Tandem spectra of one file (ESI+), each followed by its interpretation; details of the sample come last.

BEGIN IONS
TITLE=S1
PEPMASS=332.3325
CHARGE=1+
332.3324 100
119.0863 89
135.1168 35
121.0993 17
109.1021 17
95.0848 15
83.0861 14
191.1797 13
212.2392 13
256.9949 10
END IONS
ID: C23H42N+; most likely C23H42N as [M]+. No structure assigned. Estimated probability 0.94. Eluted at 15.2 min.
Ranked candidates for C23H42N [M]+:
- dodecyl-[(4-ethylphenyl)methyl]-dimethylazanium, CCCCCCCCCCCC[N+](C)(C)Cc1ccc(CC)cc1, p=0.48
- not listed, p=0.52
Peak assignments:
- 83.0861 C6H11+
- 95.0848 C7H11+
- 109.1021 C8H13+
- 119.0863 C9H11+
- 135.1168 C10H15+
- 191.1797 C14H23+
- 332.3324 precursor

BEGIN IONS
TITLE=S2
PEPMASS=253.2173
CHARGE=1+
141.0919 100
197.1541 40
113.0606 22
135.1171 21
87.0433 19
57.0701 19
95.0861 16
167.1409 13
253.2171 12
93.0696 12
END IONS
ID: Composition C16H29O2+; not identified further. Estimated probability 0.98. Eluted at 15.0 min.
Peak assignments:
- 57.0701 C4H9+
- 87.0433 C4H7O2+
- 93.0696 C7H9+
- 95.0861 C7H11+
- 113.0606 C6H9O2+
- 135.1171 C10H15+
- 141.0919 C8H13O2+
- 197.1541 C12H21O2+ (C4H8 lost)
- 253.2171 precursor

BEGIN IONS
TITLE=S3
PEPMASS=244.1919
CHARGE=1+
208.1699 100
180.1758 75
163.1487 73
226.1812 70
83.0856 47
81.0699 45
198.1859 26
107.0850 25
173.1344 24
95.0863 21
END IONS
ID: Composition C13H26NO3+; not identified further. Estimated probability 1.00. Eluted at 13.2 min.
Peak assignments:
- 81.0699 C6H9+
- 83.0856 C6H11+
- 95.0863 C7H11+
- 107.0850 C8H11+
- 163.1487 C12H19+ (CH7NO3 lost)
- 180.1758 C12H22N+ (CH2O2 + H2O lost)
- 198.1859 C12H24NO+ (CH2O2 lost)
- 208.1699 C13H22NO+ (2 H2O lost)
- 226.1812 C13H24NO2+ (H2O lost)

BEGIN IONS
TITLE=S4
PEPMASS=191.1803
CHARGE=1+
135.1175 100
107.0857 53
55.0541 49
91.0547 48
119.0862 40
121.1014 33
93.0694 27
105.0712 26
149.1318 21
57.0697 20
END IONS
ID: Composition C14H23+; not identified further. Estimated probability 1.00. Eluted at 14.7 min.
Peak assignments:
- 55.0541 C4H7+
- 57.0697 C4H9+
- 91.0547 C7H7+
- 93.0694 C7H9+ (C7H14 lost)
- 107.0857 C8H11+ (C6H12 lost)
- 119.0862 C9H11+ (C5H12 lost)
- 121.1014 C9H13+ (C5H10 lost)
- 135.1175 C10H15+ (C4H8 lost)
- 149.1318 C11H17+ (C3H6 lost)

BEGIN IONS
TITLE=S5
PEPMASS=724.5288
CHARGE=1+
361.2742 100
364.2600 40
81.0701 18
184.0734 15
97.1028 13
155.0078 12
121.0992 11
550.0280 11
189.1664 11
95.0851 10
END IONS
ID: Composition C41H75NO7P+; not identified further. Likely class: Glycerophospholipids. Estimated probability 1.00. Eluted at 17.8 min.
Peak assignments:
- 81.0701 C6H9+
- 95.0851 C7H11+
- 184.0734 C5H15NO4P+
- 361.2742 C23H37O3+
- 364.2600 C22H36O4+•

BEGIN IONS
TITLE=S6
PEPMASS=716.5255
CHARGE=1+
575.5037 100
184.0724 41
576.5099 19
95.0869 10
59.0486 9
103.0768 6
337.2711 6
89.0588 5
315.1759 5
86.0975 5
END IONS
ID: Composition C39H75NO8P+; not identified further. Estimated probability 1.00. Eluted at 17.1 min.
Peak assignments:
- 59.0486 C3H7O+
- 86.0975 C5H12N+
- 315.1759 C23H23O+
- 575.5037 C37H67O4+

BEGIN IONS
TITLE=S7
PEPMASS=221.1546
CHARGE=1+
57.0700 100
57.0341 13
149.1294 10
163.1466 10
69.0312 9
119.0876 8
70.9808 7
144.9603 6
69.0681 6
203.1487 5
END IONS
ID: Composition C14H21O2+; not identified further. Estimated probability 0.97. Eluted at 14.8 min.
Peak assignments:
- 57.0341 C3H5O+
- 57.0700 C4H9+

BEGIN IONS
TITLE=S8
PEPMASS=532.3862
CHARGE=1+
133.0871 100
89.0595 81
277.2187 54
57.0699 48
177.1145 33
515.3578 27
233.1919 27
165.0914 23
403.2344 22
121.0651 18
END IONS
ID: Composition C28H54NO8+; not identified further. Estimated probability 1.00. Eluted at 16.6 min.
Peak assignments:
- 57.0699 C4H9+
- 121.0651 C8H9O+
- 165.0914 C10H13O2+
- 403.2344 C20H35O8+
- 515.3578 C28H51O8+ (NH3 lost)

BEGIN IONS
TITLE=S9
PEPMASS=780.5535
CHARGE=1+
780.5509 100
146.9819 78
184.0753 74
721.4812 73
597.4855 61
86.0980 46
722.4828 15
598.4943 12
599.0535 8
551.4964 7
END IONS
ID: Composition C42H80NNaO8P+; not identified further. Estimated probability 0.99. Eluted at 17.7 min.
Peak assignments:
- 146.9819 C2H5NaO4P+
- 184.0753 C12H10NO+
- 721.4812 C39H71NaO8P+ (C3H9N lost)
- 780.5509 precursor

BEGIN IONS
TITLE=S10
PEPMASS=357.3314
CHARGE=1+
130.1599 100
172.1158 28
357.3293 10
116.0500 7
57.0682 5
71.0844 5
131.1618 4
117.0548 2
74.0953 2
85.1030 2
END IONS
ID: C21H45N2S+; most likely C21H44N2S as [M+H]+. No structure assigned. Estimated probability 0.95. Eluted at 17.5 min.
Ranked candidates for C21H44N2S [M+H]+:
- CCCCCCCCCCCCNC(=S)N(CCCC)CCCC (in silico), p=0.22
- not listed, p=0.78
Peak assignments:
- 130.1599 C8H20N+
- 172.1158 C9H18NS+
- 357.3293 precursor

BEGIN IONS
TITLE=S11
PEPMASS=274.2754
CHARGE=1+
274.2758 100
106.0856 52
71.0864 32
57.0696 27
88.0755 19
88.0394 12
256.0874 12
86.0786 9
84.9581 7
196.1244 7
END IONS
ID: Composition C16H36NO2+; not identified further. Estimated probability 1.00. Eluted at 13.1 min.
Ranked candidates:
- Lauryldiethanolamine, CCCCCCCCCCCCN(CCO)CCO as [M+H]+, p=0.10
- Palmitic acid, CCCCCCCCCCCCCCCC(=O)O as [M+NH4]+, p=0.09
- Methyl pentadecanoate, CCCCCCCCCCCCCCC(=O)OC as [M+NH4]+, p=0.03
- not listed, p=0.78
Peak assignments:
- 57.0696 C4H9+
- 71.0864 C5H11+
- 88.0755 C4H10NO+
- 106.0856 C4H12NO2+
- 274.2758 precursor

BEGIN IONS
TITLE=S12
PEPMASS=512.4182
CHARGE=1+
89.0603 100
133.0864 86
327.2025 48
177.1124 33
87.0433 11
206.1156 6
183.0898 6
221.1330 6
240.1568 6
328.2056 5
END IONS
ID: C26H58NO8+; most likely C26H54O8 as [M+NH4]+. No structure assigned. Estimated probability 0.94. Eluted at 17.3 min.
Ranked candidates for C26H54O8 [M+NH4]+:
- Dodecylheptaglycol, CCCCCCCCCCCCOCCOCCOCCOCCOCCOCCOCCO, p=0.30
- CCCCCCCCCCC(C)OCCOCCOCCOCCOCCOCCOCCO (in silico), p=0.05
- not listed, p=0.65
Peak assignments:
- 87.0433 C4H7O2+
- 89.0603 C4H9O2+
- 133.0864 C6H13O3+
- 177.1124 C8H17O4+
- 327.2025 C14H31O8+

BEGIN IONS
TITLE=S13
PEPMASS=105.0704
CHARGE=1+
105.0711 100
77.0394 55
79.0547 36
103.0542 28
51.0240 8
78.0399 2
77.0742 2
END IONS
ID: Composition C8H9+; not identified further. Estimated probability 1.00. Eluted at 13.3 min.
Peak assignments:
- 77.0394 C6H5+ (C2H4 lost)
- 79.0547 C6H7+ (C2H2 lost)
- 105.0711 precursor

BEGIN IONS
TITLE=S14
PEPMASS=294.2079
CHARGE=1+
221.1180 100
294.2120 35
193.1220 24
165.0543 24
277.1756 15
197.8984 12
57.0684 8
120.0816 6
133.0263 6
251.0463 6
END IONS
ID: Composition C17H28NO3+; not identified further. Estimated probability 0.99. Eluted at 14.3 min.
Peak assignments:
- 120.0816 C8H10N+
- 165.0543 C9H9O3+
- 193.1220 C12H17O2+
- 221.1180 C13H17O3+ (C4H11N lost)

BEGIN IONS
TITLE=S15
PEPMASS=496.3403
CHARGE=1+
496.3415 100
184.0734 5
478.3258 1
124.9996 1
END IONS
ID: Composition C24H51NO7P+; not identified further. Estimated probability 0.99. Eluted at 17.3 min.
Peak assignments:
- 124.9996 C2H6O4P+
- 184.0734 C5H15NO4P+
- 496.3415 precursor

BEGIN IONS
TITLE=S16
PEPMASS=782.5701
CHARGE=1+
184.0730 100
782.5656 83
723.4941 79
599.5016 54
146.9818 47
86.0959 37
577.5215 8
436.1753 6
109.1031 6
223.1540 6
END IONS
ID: Composition C42H82NNaO8P+; not identified further. Estimated probability 0.97. Eluted at 16.3 min.
Peak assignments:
- 86.0959 C5H12N+
- 146.9818 C2H5NaO4P+
- 223.1540 C10H23O5+
- 577.5215 C37H69O4+
- 599.5016 C37H68NaO4+
- 723.4941 C39H73NaO8P+ (C3H9N lost)
- 782.5656 precursor

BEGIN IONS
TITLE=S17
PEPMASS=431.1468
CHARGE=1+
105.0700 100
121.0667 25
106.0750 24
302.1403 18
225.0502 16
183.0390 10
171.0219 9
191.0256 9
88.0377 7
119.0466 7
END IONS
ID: Not annotated. Eluted at 13.4 min.

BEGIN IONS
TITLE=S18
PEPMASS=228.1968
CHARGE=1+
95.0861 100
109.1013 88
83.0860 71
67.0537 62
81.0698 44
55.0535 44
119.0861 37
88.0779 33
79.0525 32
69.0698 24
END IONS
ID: Composition C13H26NO2+; not identified further. Estimated probability 1.00. Eluted at 14.8 min.
Peak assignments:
- 55.0535 C4H7+
- 67.0537 C5H7+
- 69.0698 C5H9+
- 81.0698 C6H9+
- 83.0860 C6H11+
- 95.0861 C7H11+
- 109.1013 C8H13+
- 119.0861 C9H11+

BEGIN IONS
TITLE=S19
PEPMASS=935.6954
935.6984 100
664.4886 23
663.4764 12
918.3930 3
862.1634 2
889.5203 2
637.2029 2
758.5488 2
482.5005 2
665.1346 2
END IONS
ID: No confident match or formula. Eluted at 16.2 min.

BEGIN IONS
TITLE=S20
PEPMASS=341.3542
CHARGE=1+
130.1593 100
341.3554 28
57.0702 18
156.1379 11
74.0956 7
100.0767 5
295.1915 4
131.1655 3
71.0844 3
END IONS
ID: C21H45N2O+; most likely C21H44N2O as [M+H]+. No structure assigned. Estimated probability 0.99. Eluted at 17.3 min.
Ranked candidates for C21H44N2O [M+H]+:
- 1,1-dibutyl-3-dodecylurea, CCCCCCCCCCCCNC(=O)N(CCCC)CCCC, p=0.48
- not listed, p=0.52
Peak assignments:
- 57.0702 C4H9+
- 100.0767 C5H10NO+
- 130.1593 C8H20N+
- 156.1379 C9H18NO+
- 341.3554 precursor

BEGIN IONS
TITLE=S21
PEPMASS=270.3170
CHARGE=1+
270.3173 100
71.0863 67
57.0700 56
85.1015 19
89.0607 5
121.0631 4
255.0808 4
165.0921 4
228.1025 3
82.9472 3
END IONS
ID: Composition C18H40N+; not identified further. Estimated probability 1.00. Eluted at 16.5 min.
Peak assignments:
- 57.0700 C4H9+
- 71.0863 C5H11+
- 85.1015 C6H13+
- 270.3173 precursor

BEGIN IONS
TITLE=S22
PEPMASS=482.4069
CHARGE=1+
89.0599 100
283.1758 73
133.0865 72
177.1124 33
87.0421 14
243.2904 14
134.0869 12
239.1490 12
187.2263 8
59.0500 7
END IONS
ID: C25H56NO7+; most likely C25H52O7 as [M+NH4]+. No structure assigned. Likely class: Organooxygen compounds. Estimated probability 0.94. Eluted at 17.7 min.
Ranked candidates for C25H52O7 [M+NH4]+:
- CCCCCCCCCCCCCOCCOCCOCCOCCOCCOCCO, p=0.50
- not listed, p=0.50
Peak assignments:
- 59.0500 C3H7O+
- 239.1490 C10H23O6+
- 283.1758 C12H27O7+

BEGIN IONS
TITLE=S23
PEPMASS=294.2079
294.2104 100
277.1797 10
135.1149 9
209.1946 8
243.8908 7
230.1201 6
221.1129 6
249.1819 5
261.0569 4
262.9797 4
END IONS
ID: Unknown. Eluted at 14.9 min.

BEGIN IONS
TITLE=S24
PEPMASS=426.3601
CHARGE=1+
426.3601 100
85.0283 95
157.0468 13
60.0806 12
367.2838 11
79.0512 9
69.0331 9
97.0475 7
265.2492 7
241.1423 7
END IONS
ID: Level 3: CAR 18:1 | C25H47NO4 | [M+H]+. Eluted at 16.3 min.
Peak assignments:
- 60.0806 C3H10N+
- 69.0331 C4H5O+
- 85.0283 C4H5O2+
- 367.2838 C22H39O4+ (C3H9N lost)
- 426.3601 precursor

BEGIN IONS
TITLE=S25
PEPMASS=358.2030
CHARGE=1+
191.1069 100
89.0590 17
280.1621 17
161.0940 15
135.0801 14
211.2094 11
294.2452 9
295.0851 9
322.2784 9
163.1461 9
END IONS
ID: Composition C21H28NO4+; not identified further. Estimated probability 0.99. Eluted at 14.8 min.
Peak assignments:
- 135.0801 C9H11O+
- 191.1069 C12H15O2+

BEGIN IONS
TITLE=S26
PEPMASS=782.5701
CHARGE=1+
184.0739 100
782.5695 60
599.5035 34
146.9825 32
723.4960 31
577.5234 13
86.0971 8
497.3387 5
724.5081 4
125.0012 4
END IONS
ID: Composition C42H82NNaO8P+; not identified further. Likely class: Glycerophospholipids. Estimated probability 0.97. Eluted at 16.8 min.
Peak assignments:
- 86.0971 C5H12N+
- 146.9825 C2H5NaO4P+
- 577.5234 C40H67NO+•
- 723.4960 C39H73NaO8P+ (C3H9N lost)
- 782.5695 precursor

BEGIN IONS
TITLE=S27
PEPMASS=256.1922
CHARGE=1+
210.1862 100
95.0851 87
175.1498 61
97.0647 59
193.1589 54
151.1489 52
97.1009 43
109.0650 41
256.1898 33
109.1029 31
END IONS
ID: Composition C14H26NO3+; not identified further. Estimated probability 0.90. Eluted at 13.7 min.
Peak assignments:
- 95.0851 C7H11+
- 97.0647 C6H9O+
- 97.1009 C7H13+
- 109.0650 C7H9O+
- 151.1489 C11H19+
- 193.1589 C13H21O+ (CH5NO2 lost)
- 210.1862 C13H24NO+ (CH2O2 lost)
- 256.1898 precursor

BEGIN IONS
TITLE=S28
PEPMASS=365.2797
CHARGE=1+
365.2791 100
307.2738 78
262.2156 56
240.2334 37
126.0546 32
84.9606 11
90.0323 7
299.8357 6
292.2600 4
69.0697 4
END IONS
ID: Lauramidopropyl betaine, CCCCCCCCCCCC(=O)NCCC[N+](C)(C)CC(=O)[O-] or a close isomer (C19H38N2O3, [M+Na]+). Estimated probability 0.91. Eluted at 15.1 min.
Ranked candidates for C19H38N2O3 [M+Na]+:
- Lauramidopropyl betaine, CCCCCCCCCCCC(=O)NCCC[N+](C)(C)CC(=O)[O-], p=0.91
- not listed, p=0.09
Peak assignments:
- 69.0697 C5H9+
- 90.0323 C4H5NNa+
- 126.0546 C6H8NO2+
- 240.2334 C15H30NO+
- 262.2156 C15H29NNaO+
- 365.2791 precursor

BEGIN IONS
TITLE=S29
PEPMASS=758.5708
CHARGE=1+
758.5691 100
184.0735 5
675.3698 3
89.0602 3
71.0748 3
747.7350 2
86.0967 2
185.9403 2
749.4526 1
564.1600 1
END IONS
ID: Lipid: PC 34:2 (C42H80NO8P, [M+H]+). Eluted at 14.5 min.
Peak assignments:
- 86.0967 C5H12N+
- 184.0735 C5H15NO4P+
- 758.5691 precursor

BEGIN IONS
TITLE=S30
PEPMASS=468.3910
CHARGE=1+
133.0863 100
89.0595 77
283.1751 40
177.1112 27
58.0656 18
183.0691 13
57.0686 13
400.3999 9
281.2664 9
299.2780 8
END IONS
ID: C24H54NO7+; most likely C24H50O7 as [M+NH4]+. No structure assigned. Likely class: Organooxygen compounds. Estimated probability 0.92. Eluted at 17.3 min.
Ranked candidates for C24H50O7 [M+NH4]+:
- Hexaethylene glycol monododecyl ether, CCCCCCCCCCCCOCCOCCOCCOCCOCCOCCO, p=0.12
- CCCCCCCCCCC(C)OCCOCCOCCOCCOCCOCCO (in silico), p=0.06
- CCCCCCCC(CCCC)OCCOCCOCCOCCOCCOCCO, p=0.04
- not listed, p=0.78
Peak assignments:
- 283.1751 C12H27O7+

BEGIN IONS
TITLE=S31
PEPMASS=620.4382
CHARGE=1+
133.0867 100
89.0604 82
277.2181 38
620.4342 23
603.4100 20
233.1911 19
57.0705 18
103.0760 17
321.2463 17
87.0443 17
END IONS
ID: C32H62NO10+; most likely C32H58O10 as [M+NH4]+. No structure assigned. Estimated probability 0.99. Eluted at 16.6 min.
Ranked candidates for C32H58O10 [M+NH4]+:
- Igepal CA, CC(C)(C)CC(C)(C)c1ccc(OCCOCCOCCOCCOCCOCCOCCOCCOCCO)cc1, p=0.44
- CCCCCCCCc1ccc(OCCOCCOCCOCCOCCOCCOCCOCCOCCO)cc1, p=0.24
- CC(C)CCCCCc1ccc(OCCOCCOCCOCCOCCOCCOCCOCCOCCO)cc1, p=0.04
- CC(C)(C)c1ccc(OCCOCCOCCOCCOCCOCCOCCOCCOCCO)c(C(C)(C)C)c1, p=0.03
- not listed, p=0.25
Peak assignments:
- 57.0705 C4H9+
- 87.0443 C4H7O2+
- 89.0604 C4H9O2+
- 103.0760 C5H11O2+
- 133.0867 C6H13O3+
- 233.1911 C16H25O+
- 321.2463 C23H31N+•
- 603.4100 C32H59O10+ (NH3 lost)
- 620.4342 precursor

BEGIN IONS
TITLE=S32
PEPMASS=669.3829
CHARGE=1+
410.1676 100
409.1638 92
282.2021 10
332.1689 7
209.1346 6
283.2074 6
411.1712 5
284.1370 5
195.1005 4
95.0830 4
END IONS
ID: Unassigned. Eluted at 13.4 min.

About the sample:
Sample origin: Mus musculus
Instrument: 6545 Q-TOF LC/MS
Latitude and longitude as deposited: 40.00 N, 83.02 W
Material: bronchoalveolar lavage fluid
Treatment: untreated
Extract: chloroform-methanol-water (1:3:1)
Health: healthy
Title: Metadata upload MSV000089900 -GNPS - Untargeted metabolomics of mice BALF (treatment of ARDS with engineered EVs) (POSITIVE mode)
Tags: BALF, Mouse, ARDS, Extracellular vesicles
